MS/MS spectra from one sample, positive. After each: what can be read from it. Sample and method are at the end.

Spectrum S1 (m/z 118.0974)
75.0443 | 26
76.0396 | 2
76.0759 | 93 "C3H10NO+ (loss of CH2N2)"
79.0182 | 2
86.0236 | 3
100.0392 | 6
100.0757 | 11
100.1120 | 8
101.0237 | 2
101.0597 | 8
101.0707 | 4 "C4H9N2O+ (loss of NH3)"
118.0973 | 100 "precursor"
Result: Ion C4H12N3O+, likely [M+H]+ of C4H11N3O; structure open. Class: Organonitrogen compounds. (p = 0.94). tR 21 s.
Structure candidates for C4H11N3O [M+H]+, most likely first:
2-(3-hydroxypropyl)guanidine, N=C(N)NCCCO, p=19%
1-(2-hydroxyethyl)-1-methylguanidine, CN(CCO)C(=N)N, p=15%
not listed, p=66%

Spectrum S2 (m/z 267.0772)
84.0812 | 1
86.0602 | 3 "C4H8NO+"
86.0967 | 1
100.0759 | 1
110.0716 | 2
113.0712 | 1
115.0870 | 1
120.0808 | 10 "C8H10N+"
125.0712 | 1
126.0556 | 1
127.0867 | 1
129.1023 | 1
136.0757 | 2
139.0868 | 1
153.0659 | 1
153.1022 | 2
154.0480 | 1
154.1075 | 2
176.0559 | 4
196.1078 | 1
203.0792 | 52 "C9H12N2NaO2+ (loss of CH4OS)"
221.0905 | 1
250.1545 | 1
267.0772 | 100 "precursor"
Result: Ion C10H16N2NaO3S+, likely [M+Na]+ of C10H16N2O3S; structure open. Class: Carboxylic acids and derivatives. Another ion of the same compound would help confirm this. (p = 0.91). tR 29 s.

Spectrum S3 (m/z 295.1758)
84.0445 | 2
84.0811 | 3
86.0602 | 5 "C4H8NO+"
86.0965 | 6 "C5H12N+"
115.0867 | 3
120.0809 | 17 "C8H10N+"
121.0843 | 7
127.0867 | 59 "C6H11N2O+"
129.0660 | 4
129.1023 | 32 "C6H13N2O+"
136.0758 | 8 "C8H10NO+"
137.0792 | 4
139.0867 | 8 "C7H11N2O+"
141.1023 | 68 "C7H13N2O+"
155.0816 | 4
167.0810 | 5 "C8H11N2O2+"
169.0973 | 69 "C8H13N2O2+"
180.1134 | 3
181.0971 | 4 "C9H13N2O2+"
198.1241 | 12 "C9H16N3O2+ (loss of C5H7NO)"
208.1085 | 11 "C10H14N3O2+ (loss of C4H9NO)"
209.0923 | 3
226.1188 | 100 "C10H16N3O3+ (loss of C4H7N)"
250.1193 | 2
250.1629 | 4
263.1007 | 3
277.1659 | 5 "C14H21N4O2+ (loss of H2O)"
295.1746 | 37 "precursor"
Result: Formula C14H22N4O3 ([M+H]+), rings plus double bonds: 6. No structure assigned. tR 33 s.

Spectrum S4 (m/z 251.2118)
81.0699 | 3
84.0808 | 1
86.0966 | 8 "C5H12N+"
89.1075 | 35 "C4H13N2+"
102.0915 | 5 "C5H12NO+"
103.0943 | 1
116.1071 | 5 "C6H14NO+"
117.1103 | 1
120.0806 | 3
121.0649 | 6 "C8H9O+"
123.0804 | 1
123.1168 | 3
124.1201 | 1
135.0803 | 2
135.1167 | 1
138.0914 | 4
163.1119 | 100 "C11H15O+ (loss of C4H12N2)"
234.1854 | 3
237.0302 | 5
251.2126 | 23 "precursor"
Result: Ion C15H27N2O+, likely [M+H]+ of C15H26N2O; structure open. (p = 0.90). tR 113 s.

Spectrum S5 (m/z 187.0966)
79.0544 | 8 "C6H7+"
81.0700 | 58 "C6H9+"
83.0854 | 4 "C6H11+"
85.0649 | 20 "C5H9O+"
88.0216 | 16
95.0852 | 1
99.0440 | 19 "C5H7O2+ (loss of C4H8O2)"
99.0805 | 6 "C6H11O+ (loss of C3H4O3)"
109.0648 | 91 "C7H9O+ (loss of C2H6O3)"
109.1006 | 3
116.9511 | 1
123.0795 | 3
127.0753 | 100 "C7H11O2+ (loss of C2H4O2)"
134.9614 | 1
141.0909 | 89 "C8H13O2+ (loss of CH2O2)"
155.0705 | 12 "C8H11O3+ (loss of CH4O)"
159.0913 | 2
169.0850 | 4
173.0807 | 14 "C8H13O4+ (loss of CH2)"
Result: Ion C9H15O4+, likely [M+H]+ of C9H14O4; structure open. (p = 0.89). tR 158 s.

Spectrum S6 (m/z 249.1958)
87.0917 | 10 "C4H11N2+"
115.0753 | 2
163.1117 | 100 "C11H15O+ (loss of C4H10N2)"
192.1382 | 18 "C12H18NO+ (loss of C3H7N)"
206.1539 | 10 "C13H20NO+ (loss of C2H5N)"
249.1959 | 15 "precursor"
Result: Ion formula C15H25N2O+; adduct and structure open. (p = 0.97). tR 181 s.

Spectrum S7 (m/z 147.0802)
91.0542 | 9 "C7H7+ (loss of C3H4O)"
103.0541 | 1
105.9538 | 2
117.0697 | 4 "C9H9+ (loss of CH2O)"
119.0856 | 85 "C9H11+ (loss of CO)"
123.9644 | 20
137.0962 | 12
147.0805 | 100 "precursor"
Result: Ion formula C10H11O+; adduct and structure open. Class: Benzene and substituted derivatives. (p = 1.00). tR 299 s.

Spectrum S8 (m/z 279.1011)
81.0700 | 3
95.0855 | 3
105.0332 | 1
109.1011 | 1
145.0284 | 3
149.0234 | 1
152.0619 | 1
153.0699 | 3
165.0699 | 3
167.0855 | 53 "C13H11+"
177.0697 | 2
178.0775 | 6
179.0854 | 8 "C14H11+"
181.0647 | 3
194.0727 | 1
195.0804 | 48 "C14H11O+ (loss of C4H4O2)"
205.0633 | 5
219.0567 | 2
223.0754 | 100 "C15H11O2+ (loss of C3H4O)"
233.0596 | 21 "C16H9O2+ (loss of C2H6O)"
251.0701 | 67 "C16H11O3+ (loss of C2H4)"
Result: Ion C18H15O3+, likely [M+H]+ of C18H14O3; structure open. (p = 0.95). tR 305 s.
Structure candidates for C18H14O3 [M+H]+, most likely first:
2-ethoxy-3-phenylnaphthalene-1,4-dione, CCOC1=C(c2ccccc2)C(=O)c2ccccc2C1=O, p=34%
2-ethoxy-6-phenylnaphthalene-1,4-dione, CCOC1=CC(=O)c2cc(-c3ccccc3)ccc2C1=O, p=12%
2-(4-ethoxyphenyl)naphthalene-1,4-dione, CCOc1ccc(C2=CC(=O)c3ccccc3C2=O)cc1, p=5%
2-ethoxy-5-phenylnaphthalene-1,4-dione, CCOC1=CC(=O)c2c(cccc2-c2ccccc2)C1=O, p=3%
not listed, p=46%

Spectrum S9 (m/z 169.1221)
81.0700 | 6 "C6H9+ (loss of C4H8O2)"
83.0857 | 100 "C6H11+ (loss of C4H6O2)"
86.9558 | 4
86.9638 | 1
87.0442 | 36 "C4H7O2+ (loss of C6H10)"
95.0862 | 3
98.0600 | 2
105.0702 | 1
109.0646 | 4 "C7H9O+ (loss of C3H8O)"
109.1016 | 1
123.0805 | 2
124.0389 | 1
127.0868 | 1
141.0652 | 2
141.1020 | 1
151.0862 | 1
Result: Ion C10H17O2+, likely [M+H]+ of C10H16O2; structure open. (p = 0.96). tR 313 s.
Structure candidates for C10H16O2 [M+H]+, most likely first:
3-Hexenyl crotonate, CC=CC(=O)OCCC=CCC, p=33%
not listed, p=67%

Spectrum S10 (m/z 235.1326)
85.0650 | 2
95.0854 | 1
105.0700 | 2
107.0857 | 2
109.1013 | 1
123.0805 | 2
133.0648 | 100 "C9H9O+"
179.1066 | 17 "C11H15O2+ (loss of C3H4O)"
217.1953 | 2
Result: Ion formula C14H19O3+; adduct and structure open. (p = 1.00). tR 314 s.

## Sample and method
Source: Homo sapiens
Instrument: Q Exactive
Sample: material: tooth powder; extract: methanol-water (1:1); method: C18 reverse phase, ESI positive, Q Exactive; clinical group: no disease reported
Study: phase2 1000 teeth
